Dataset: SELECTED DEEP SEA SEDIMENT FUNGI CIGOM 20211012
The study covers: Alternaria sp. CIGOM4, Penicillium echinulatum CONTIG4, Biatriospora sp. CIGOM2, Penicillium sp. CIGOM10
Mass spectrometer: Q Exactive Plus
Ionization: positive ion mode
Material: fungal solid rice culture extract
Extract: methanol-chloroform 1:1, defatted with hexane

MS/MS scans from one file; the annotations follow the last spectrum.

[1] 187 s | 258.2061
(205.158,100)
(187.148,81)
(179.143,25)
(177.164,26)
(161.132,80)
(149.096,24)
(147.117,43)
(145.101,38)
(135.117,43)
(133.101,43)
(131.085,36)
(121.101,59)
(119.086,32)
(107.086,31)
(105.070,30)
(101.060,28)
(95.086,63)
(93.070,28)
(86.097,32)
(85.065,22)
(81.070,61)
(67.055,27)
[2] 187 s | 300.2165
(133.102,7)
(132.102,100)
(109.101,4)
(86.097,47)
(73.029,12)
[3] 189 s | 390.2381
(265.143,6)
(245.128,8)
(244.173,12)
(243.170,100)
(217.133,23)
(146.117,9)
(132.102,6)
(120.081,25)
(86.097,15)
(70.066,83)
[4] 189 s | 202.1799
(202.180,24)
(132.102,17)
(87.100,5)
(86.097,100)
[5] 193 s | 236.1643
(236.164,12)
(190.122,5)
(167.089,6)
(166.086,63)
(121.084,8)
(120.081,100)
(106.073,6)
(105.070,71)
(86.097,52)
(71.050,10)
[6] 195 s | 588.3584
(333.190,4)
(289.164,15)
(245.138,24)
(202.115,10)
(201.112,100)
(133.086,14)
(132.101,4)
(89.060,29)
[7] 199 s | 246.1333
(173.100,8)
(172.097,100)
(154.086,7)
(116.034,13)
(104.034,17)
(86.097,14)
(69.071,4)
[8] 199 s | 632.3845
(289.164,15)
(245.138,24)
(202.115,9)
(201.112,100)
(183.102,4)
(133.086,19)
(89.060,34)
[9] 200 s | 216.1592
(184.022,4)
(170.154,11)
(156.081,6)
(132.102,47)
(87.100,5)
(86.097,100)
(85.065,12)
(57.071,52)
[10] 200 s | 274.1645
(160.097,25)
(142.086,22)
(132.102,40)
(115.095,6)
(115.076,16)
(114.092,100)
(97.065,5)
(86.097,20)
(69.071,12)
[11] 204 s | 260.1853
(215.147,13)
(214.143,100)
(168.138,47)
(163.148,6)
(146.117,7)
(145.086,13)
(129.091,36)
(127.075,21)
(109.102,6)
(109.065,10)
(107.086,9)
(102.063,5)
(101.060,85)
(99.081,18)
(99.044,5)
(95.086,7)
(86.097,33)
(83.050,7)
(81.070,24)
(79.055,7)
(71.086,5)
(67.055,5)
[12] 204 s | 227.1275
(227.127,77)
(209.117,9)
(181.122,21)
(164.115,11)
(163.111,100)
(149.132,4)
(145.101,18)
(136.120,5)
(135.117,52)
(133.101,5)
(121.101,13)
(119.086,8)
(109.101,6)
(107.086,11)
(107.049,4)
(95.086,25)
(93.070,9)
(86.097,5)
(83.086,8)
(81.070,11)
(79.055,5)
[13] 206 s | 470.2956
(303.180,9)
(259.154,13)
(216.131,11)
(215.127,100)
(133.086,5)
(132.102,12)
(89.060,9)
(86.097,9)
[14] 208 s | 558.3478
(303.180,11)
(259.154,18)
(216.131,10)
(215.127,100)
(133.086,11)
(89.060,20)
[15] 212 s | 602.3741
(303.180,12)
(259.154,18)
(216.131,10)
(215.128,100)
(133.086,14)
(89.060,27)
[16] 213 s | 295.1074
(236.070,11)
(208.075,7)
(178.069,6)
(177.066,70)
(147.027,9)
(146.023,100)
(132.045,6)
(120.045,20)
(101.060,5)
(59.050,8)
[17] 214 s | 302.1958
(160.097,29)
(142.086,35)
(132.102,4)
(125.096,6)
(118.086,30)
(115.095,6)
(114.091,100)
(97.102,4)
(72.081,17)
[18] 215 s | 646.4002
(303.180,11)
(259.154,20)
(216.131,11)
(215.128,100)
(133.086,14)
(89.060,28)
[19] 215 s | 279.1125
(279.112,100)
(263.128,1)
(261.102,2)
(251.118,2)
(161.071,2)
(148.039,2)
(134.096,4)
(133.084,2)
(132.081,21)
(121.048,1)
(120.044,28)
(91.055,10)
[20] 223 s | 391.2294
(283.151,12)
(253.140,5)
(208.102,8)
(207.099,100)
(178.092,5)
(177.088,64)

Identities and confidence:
1 (258.2061): Ion formula C14H28NO3+; adduct and structure open.
Annotated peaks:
  205.158 = C14H21O+ loss of 2 H2O + NH3
  187.148 = C14H19+ loss of H9NO3
  179.143 = C12H19O+ loss of C2H9NO2
  177.164 = C13H21+ loss of CH7NO3
  161.132 = C12H17+ loss of C2H11NO3
  147.117 = C11H15+
  145.101 = C11H13+
  133.101 = C10H13+
  131.085 = C10H11+
  119.086 = C9H11+
  107.086 = C8H11+
  105.070 = C8H9+
  101.060 = C5H9O2+
  95.086 = C7H11+
  93.070 = C7H9+
  85.065 = C5H9O+
  81.070 = C6H9+
  67.055 = C5H7+
2 (300.2165): C16H30NO4+; most likely C16H29NO4 as [M+H]+. No structure assigned. (p = 0.94).
Annotated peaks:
  133.102 = C10H13+
  132.102 = C6H14NO2+
  109.101 = C8H13+
  86.097 = C5H12N+
  73.029 = C3H5O2+
3 (390.2381): C21H32N3O4+; most likely C21H31N3O4 as [M+H]+. No structure assigned.
Ranked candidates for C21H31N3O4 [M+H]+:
  COC(=O)C(CC(C)C)NC(=O)C1CCCN1C(=O)C(N)Cc1ccccc1 (in silico) 0.12
  CCC(C)C(NC(=O)C1CCCN1C(=O)C(N)Cc1ccccc1)C(=O)OC (in silico) 0.06
  not listed 0.82
Annotated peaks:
  265.143 = C15H21O4+
  243.170 = C12H23N2O3+
  217.133 = C13H17N2O+
  146.117 = C7H16NO2+
  132.102 = C6H14NO2+
  120.081 = C8H10N+
  86.097 = C5H12N+
  70.066 = C4H8N+
4 (202.1799): C11H24NO2+; most likely C11H23NO2 as [M+H]+. No structure assigned.
Annotated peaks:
  202.180 = precursor
  132.102 = C6H14NO2+ loss of C5H10
  86.097 = C5H12N+
5 (236.1643): C14H22NO2+; most likely C14H21NO2 as [M+H]+. No structure assigned. (p = 0.95).
Ranked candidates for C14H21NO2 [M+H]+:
  4-methyl-2-(2-phenylethylamino)pentanoic acid, CC(C)CC(NCCc1ccccc1)C(=O)O 0.15
  2-(pentan-2-ylamino)-3-phenylpropanoic acid, CCCC(C)NC(Cc1ccccc1)C(=O)O 0.06
  3-methyl-2-(2-phenylethylamino)pentanoic acid, CCC(C)C(NCCc1ccccc1)C(=O)O 0.04
  not listed 0.75
Annotated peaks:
  236.164 = precursor
  190.122 = C12H16NO+ loss of C2H6O
  166.086 = C9H12NO2+ loss of C5H10
  120.081 = C8H10N+
  105.070 = C8H9+
  86.097 = C5H12N+
  71.050 = C4H7O+
6 (588.3584): C26H54NO13+; most likely C26H50O13 as [M+NH4]+. No structure assigned. (p = 0.98).
Ranked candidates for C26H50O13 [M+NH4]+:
  O=C(CCCCCCC(=O)OCCOCCOCCOCCOCCO)OCCOCCOCCOCCO (in silico) 0.19
  not listed 0.81
Annotated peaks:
  245.138 = C12H21O5+
  201.112 = C10H17O4+
  133.086 = C6H13O3+
  89.060 = C4H9O2+
7 (246.1333): C11H20NO5+; most likely C11H19NO5 as [M+H]+. No structure assigned. (p = 0.98).
Annotated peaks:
  172.097 = C8H14NO3+ loss of C3H6O2
  154.086 = C8H12NO2+ loss of C3H8O3
  116.034 = C4H6NO3+
  104.034 = C3H6NO3+
  86.097 = C5H12N+
  69.071 = C5H9+
8 (632.3845): C28H58NO14+; most likely C28H54O14 as [M+NH4]+. No structure assigned. (p = 0.99).
Ranked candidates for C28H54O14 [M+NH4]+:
  O=C(CCCCCCC(=O)OCCOCCOCCOCCOCCO)OCCOCCOCCOCCOCCO (in silico) 0.13
  O=C(O)CCCCCCC(=O)OCCOCCOCCOCCOCCOCCOCCOCCOCCOCCO (in silico) 0.06
  not listed 0.81
Annotated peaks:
  289.164 = C14H25O6+
  245.138 = C12H21O5+
  201.112 = C10H17O4+
  183.102 = C10H15O3+
  133.086 = C6H13O3+
  89.060 = C4H9O2+
9 (216.1592): C11H22NO3+; most likely C11H21NO3 as [M+H]+. No structure assigned.
Annotated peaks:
  170.154 = C10H20NO+ loss of CH2O2
  132.102 = C6H14NO2+ loss of C5H8O
  86.097 = C5H12N+
  85.065 = C5H9O+
  57.071 = C4H9+
10 (274.1645): C13H24NO5+; most likely C13H23NO5 as [M+H]+. No structure assigned. Class: Carboxylic acids and derivatives. (p = 0.95).
Annotated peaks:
  160.097 = C7H14NO3+
  142.086 = C7H12NO2+
  132.102 = C6H14NO2+
  115.076 = C6H11O2+
  114.092 = C6H12NO+
  97.065 = C6H9O+
  86.097 = C5H12N+
  69.071 = C5H9+
11 (260.1853): Ion formula C13H26NO4+; adduct and structure open.
Annotated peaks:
  214.143 = C11H20NO3+ loss of C2H6O
  168.138 = C10H18NO+ loss of C3H8O3
  163.148 = C12H19+ loss of CH7NO4
  146.117 = C7H16NO2+
  145.086 = C7H13O3+
  129.091 = C7H13O2+
  127.075 = C7H11O2+
  109.102 = C8H13+
  109.065 = C7H9O+
  107.086 = C8H11+
  101.060 = C5H9O2+
  99.081 = C6H11O+
  99.044 = C5H7O2+
  95.086 = C7H11+
  86.097 = C5H12N+
  83.050 = C5H7O+
  81.070 = C6H9+
  79.055 = C6H7+
  71.086 = C5H11+
  67.055 = C5H7+
12 (227.1275): C12H19O4+; most likely C12H18O4 as [M+H]+. No structure assigned.
Annotated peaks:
  227.127 = precursor
  209.117 = C12H17O3+ loss of H2O
  181.122 = C11H17O2+ loss of CH2O2
  163.111 = C11H15O+ loss of CH2O2 + H2O
  149.132 = C11H17+ loss of CH2O4
  145.101 = C11H13+ loss of CH6O4
  133.101 = C10H13+ loss of C2H6O4
  119.086 = C9H11+
  109.101 = C8H13+
  107.086 = C8H11+
  107.049 = C7H7O+
  95.086 = C7H11+
  93.070 = C7H9+
  83.086 = C6H11+
  81.070 = C6H9+
  79.055 = C6H7+
13 (470.2956): C21H44NO10+; most likely C21H40O10 as [M+NH4]+. No structure assigned. (p = 0.95).
Ranked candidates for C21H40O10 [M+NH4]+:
  O=C(O)CCCCCCCC(=O)OCCOCCOCCOCCOCCOCCO (in silico) 0.21
  not listed 0.79
Annotated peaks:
  215.127 = C11H19O4+
  133.086 = C6H13O3+
  89.060 = C4H9O2+
14 (558.3478): C25H52NO12+; most likely C25H48O12 as [M+NH4]+. No structure assigned.
Ranked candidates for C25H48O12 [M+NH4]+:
  O=C(O)CCCCCCCC(=O)OCCOCCOCCOCCOCCOCCOCCOCCO (in silico) 0.13
  O=C(CCCCCCCC(=O)OCCOCCOCCOCCO)OCCOCCOCCOCCO (in silico) 0.09
  not listed 0.78
Annotated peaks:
  259.154 = C13H23O5+
  215.127 = C11H19O4+
  133.086 = C6H13O3+
  89.060 = C4H9O2+
15 (602.3741): C27H56NO13+; most likely C27H52O13 as [M+NH4]+. No structure assigned. (p = 0.97).
Ranked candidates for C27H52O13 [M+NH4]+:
  O=C(O)CCCCCCCC(=O)OCCOCCOCCOCCOCCOCCOCCOCCOCCO (in silico) 0.15
  O=C(CCCCCCCC(=O)OCCOCCOCCOCCOCCO)OCCOCCOCCOCCO (in silico) 0.07
  not listed 0.78
Annotated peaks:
  303.180 = C15H27O6+
  259.154 = C13H23O5+
  215.128 = C11H19O4+
  133.086 = C6H13O3+
  89.060 = C4H9O2+
16 (295.1074): Tentative: cyclopenin (C17H14N2O3, [M+H]+), CN1C(=O)c2ccccc2NC(=O)C12OC2c1ccccc1, or a close isomer.
Annotated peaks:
  236.070 = C15H10NO2+ loss of C2H5NO
  208.075 = C14H10NO+ loss of C3H5NO2
  177.066 = C9H9N2O2+
  132.045 = C8H6NO+
  120.045 = C7H6NO+
17 (302.1958): C15H28NO5+; most likely C15H27NO5 as [M+H]+. No structure assigned. (p = 0.98).
Annotated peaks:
  160.097 = C7H14NO3+
  142.086 = C7H12NO2+
  132.102 = C6H14NO2+
  125.096 = C8H13O+
  118.086 = C5H12NO2+
  114.091 = C6H12NO+
  97.102 = C7H13+
  72.081 = C4H10N+
18 (646.4002): C29H60NO14+; most likely C29H56O14 as [M+NH4]+. No structure assigned.
Ranked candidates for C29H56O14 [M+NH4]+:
  O=C(O)CCCCCCCC(=O)OCCOCCOCCOCCOCCOCCOCCOCCOCCOCCO (in silico) 0.16
  not listed 0.84
Annotated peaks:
  303.180 = C15H27O6+
  259.154 = C13H23O5+
  215.128 = C11H19O4+
  133.086 = C6H13O3+
  89.060 = C4H9O2+
19 (279.1125): 3-benzylidene-4-methyl-1H-1,4-benzodiazepine-2,5-dione, C17H14N2O2, [M+H]+, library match (level 2). SMILES CN1C(=O)c2ccccc2NC(=O)C1=Cc1ccccc1.
Annotated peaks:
  279.112 = precursor
  261.102 = C17H13N2O+ loss of H2O
  251.118 = C16H15N2O+ loss of CO
  161.071 = C9H9N2O+
  148.039 = C8H6NO2+
  132.081 = C9H10N+
  120.044 = C7H6NO+
  91.055 = C7H7+ benzyl/tropylium
20 (391.2294): [M+H]+, C15H30N6O6, COCN(COC)c1nc(N(COC)COC)nc(N(COC)COC)n1, Hexa(methoxymethyl)melamine [level 2].
Annotated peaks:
  253.140 = C9H21N2O6+
